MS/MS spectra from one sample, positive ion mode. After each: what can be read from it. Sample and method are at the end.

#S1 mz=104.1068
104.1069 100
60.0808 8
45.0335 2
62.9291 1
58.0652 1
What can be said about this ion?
Ion formula C5H14NO+; adduct and structure open. Likely class: Organonitrogen compounds. (p = 1.00). CE 30.
Assigned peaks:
  45.0335 C2H5O+ loss of C3H9N
  58.0652 C3H8N+ loss of C2H6O
  60.0808 C3H10N+ loss of C2H4O
  104.1069 C5H14NO+ (precursor)

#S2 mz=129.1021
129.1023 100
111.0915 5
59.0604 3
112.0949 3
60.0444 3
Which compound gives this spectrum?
Likely formula C6H12N2O ([M+H]+, ion C6H13N2O+). (p = 0.90). CE 30.
Chance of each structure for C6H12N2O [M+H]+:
  N-(3,4,5,6-tetrahydro-2H-azepin-7-yl)hydroxylamine, ONC1=NCCCCC1 0.37
  4-hydroxy-1,5-dimethyl-2,3-dihydropyrazine, CC1=CN(C)CCN1O 0.04
  something else 0.59
Assigned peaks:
  59.0604 C2H7N2+ loss of C4H6O
  60.0444 C2H6NO+ loss of C4H7N
  111.0915 C6H11N2+ loss of H2O
  129.1023 C6H13N2O+ (precursor)

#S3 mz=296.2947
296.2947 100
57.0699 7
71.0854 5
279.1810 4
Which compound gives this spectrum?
Ion formula C19H38NO+; adduct and structure open. (p = 0.98). CE 30.
Assigned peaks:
  57.0699 C4H9+
  71.0854 C5H11+
  296.2947 C19H38NO+ (precursor)

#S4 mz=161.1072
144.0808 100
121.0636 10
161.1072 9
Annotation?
Ion formula C10H13N2+; adduct and structure open. This ion alone may not settle the call. (p = 0.95). CE 30.
Assigned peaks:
  144.0808 C10H10N+ loss of NH3
  161.1072 C10H13N2+ (precursor)

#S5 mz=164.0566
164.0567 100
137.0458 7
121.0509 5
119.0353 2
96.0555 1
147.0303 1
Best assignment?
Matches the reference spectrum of Pterin. Formula C6H5N5O, ion [M+H]+, structure N=c1nc(O)c2nccnc2[nH]1. Isomers are not excluded. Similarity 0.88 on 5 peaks. CE 30.
Assigned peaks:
  96.0555 C4H6N3+ loss of C2N2O
  119.0353 C5H3N4+ loss of CH3NO
  121.0509 C5H5N4+ loss of HNCO
  137.0458 C5H5N4O+ loss of HCN
  164.0567 C6H6N5O+ (precursor)

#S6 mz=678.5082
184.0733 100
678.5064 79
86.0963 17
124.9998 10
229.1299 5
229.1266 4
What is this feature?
Level 3: PC 28:0 | C36H72NO8P | [M+H]+. Only the total of carbons and double bonds is known. CE 30.
Assigned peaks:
  86.0963 C5H12N+
  124.9998 C2H6O4P+
  184.0733 C5H15NO4P+
  678.5064 C36H73NO8P+ (precursor)

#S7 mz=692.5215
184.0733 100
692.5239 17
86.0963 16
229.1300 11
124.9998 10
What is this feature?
PC 29:0, C37H74NO8P, [M+H]+; phosphatidylcholine by its class-specific fragments. Only the total of carbons and double bonds is known. CE 30.
Assigned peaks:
  86.0963 C5H12N+
  124.9998 C2H6O4P+
  184.0733 C5H15NO4P+
  692.5239 C37H75NO8P+ (precursor)

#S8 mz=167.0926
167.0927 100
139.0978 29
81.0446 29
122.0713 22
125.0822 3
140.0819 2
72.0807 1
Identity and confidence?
Ion formula C7H11N4O+; adduct and structure open. (p = 1.00). CE 30.
Assigned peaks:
  72.0807 C4H10N+ loss of C3HN3O
  81.0446 C4H5N2+ loss of C3H6N2O
  122.0713 C6H8N3+ loss of CH3NO
  125.0822 C5H9N4+ loss of C2H2O
  139.0978 C6H11N4+ loss of CO
  140.0819 C6H10N3O+ loss of HCN
  167.0927 C7H11N4O+ (precursor)

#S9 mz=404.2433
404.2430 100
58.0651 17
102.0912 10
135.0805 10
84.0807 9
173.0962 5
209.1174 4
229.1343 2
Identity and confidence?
Likely formula C23H33NO5 ([M+H]+, ion C23H34NO5+). (p = 1.00). CE 30.
Chance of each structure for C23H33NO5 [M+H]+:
  CN(C)CC(O)COc1ccc(C(C)(C)c2ccc(OCC(O)CO)cc2)cc1 (in silico) 0.17
  CCNCC(O)COc1ccc(C(C)(C)c2ccc(OCC(O)CO)cc2)cc1 (in silico) 0.06
  something else 0.77
Assigned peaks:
  58.0651 C3H8N+
  84.0807 C5H10N+
  102.0912 C5H12NO+
  135.0805 C9H11O+
  173.0962 C12H13O+
  209.1174 C12H17O3+
  404.2430 C23H34NO5+ (precursor)

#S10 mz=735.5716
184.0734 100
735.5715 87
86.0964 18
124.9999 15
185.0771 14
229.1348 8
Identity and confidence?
Unknown. CE 30.

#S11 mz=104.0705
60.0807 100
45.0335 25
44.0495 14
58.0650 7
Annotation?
Likely formula C4H9NO2 ([M+H]+, ion C4H10NO2+). (p = 0.91). CE 30.
Chance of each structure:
  propylcarbamic acid, CCCNC(=O)O as [M+H]+ 0.14
  carboxy(trimethyl)azanium, C[N+](C)(C)C(=O)O as [M]+ 0.08
  gamma-Butyrolactone, O=C1CCCO1 as [M+NH4]+ 0.07
  something else 0.71
Assigned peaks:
  44.0495 C2H6N+ loss of C2H4O2
  45.0335 C2H5O+ loss of C2H5NO
  58.0650 C3H8N+ loss of CH2O2
  60.0807 C3H10N+ loss of CO2

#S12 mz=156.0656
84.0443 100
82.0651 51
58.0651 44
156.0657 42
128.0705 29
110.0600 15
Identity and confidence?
Ion formula C7H10NO3+; adduct and structure open. (p = 0.99). CE 30.
Chance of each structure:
  allomethadione, C=CCN1C(=O)OC(C)C1=O as [M+H]+ 0.30
  4-amino-5,6-dioxoheptanoic acid, CC(=O)C(=O)C(N)CCC(=O)O as [M+H-H2O]+ 0.08
  2-amino-5-ethenoxy-5-oxopentanoic acid, C=COC(=O)CCC(N)C(=O)O as [M+H-H2O]+ 0.03
  CC(=O)C(=O)NCCCC(=O)O as [M+H-H2O]+ (in silico) 0.03
  something else 0.56
Assigned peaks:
  58.0651 C3H8N+ loss of C4H2O3
  82.0651 C5H8N+ loss of C2H2O3
  84.0443 C4H6NO+ loss of C3H4O2
  110.0600 C6H8NO+ loss of CH2O2
  128.0705 C6H10NO2+ loss of CO
  156.0657 C7H10NO3+ (precursor)

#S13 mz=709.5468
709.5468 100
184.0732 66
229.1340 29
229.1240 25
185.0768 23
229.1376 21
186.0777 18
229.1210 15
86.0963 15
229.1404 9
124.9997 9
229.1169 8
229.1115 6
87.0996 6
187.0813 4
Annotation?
No confident match or formula. CE 30.

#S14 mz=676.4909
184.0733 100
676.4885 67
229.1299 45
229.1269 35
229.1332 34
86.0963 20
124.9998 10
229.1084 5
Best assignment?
Lipid: PC 28:1 (C36H70NO8P, [M+H]+). Sum composition; the individual chains are not resolved. CE 30.
Assigned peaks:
  86.0963 C5H12N+
  124.9998 C2H6O4P+
  184.0733 C5H15NO4P+
  676.4885 C36H71NO8P+ (precursor)

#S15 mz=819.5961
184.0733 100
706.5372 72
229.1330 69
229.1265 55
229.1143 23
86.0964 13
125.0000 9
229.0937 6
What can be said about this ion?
Not annotated. CE 30.

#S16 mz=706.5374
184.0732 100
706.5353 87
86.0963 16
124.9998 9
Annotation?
Level 3: PC 30:0 | C38H76NO8P | [M+H]+. Only the total of carbons and double bonds is known. CE 30.
Assigned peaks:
  86.0963 C5H12N+
  124.9998 C2H6O4P+
  184.0732 C5H15NO4P+
  706.5353 C38H77NO8P+ (precursor)

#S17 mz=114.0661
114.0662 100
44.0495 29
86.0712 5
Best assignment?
Likely formula C4H7N3O ([M+H]+, ion C4H8N3O+). (p = 0.98). CE 30.
Chance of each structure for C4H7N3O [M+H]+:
  Creatinine, CN1CC(=O)NC1=N 0.36
  something else 0.64
Assigned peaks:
  44.0495 C2H6N+ loss of C2H2N2O
  86.0712 C3H8N3+ loss of CO
  114.0662 C4H8N3O+ (precursor)

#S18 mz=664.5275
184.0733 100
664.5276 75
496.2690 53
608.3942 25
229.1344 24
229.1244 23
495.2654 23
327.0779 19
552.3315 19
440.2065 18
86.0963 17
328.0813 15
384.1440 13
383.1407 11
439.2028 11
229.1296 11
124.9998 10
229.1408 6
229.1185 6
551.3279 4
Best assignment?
ether phosphatidylcholine; PC O-28:0; C36H74NO7P; [M+H]+. Only the total of carbons and double bonds is known. CE 30.
Assigned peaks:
  86.0963 C5H12N+
  124.9998 C2H6O4P+
  184.0733 C5H15NO4P+
  664.5276 C36H75NO7P+ (precursor)
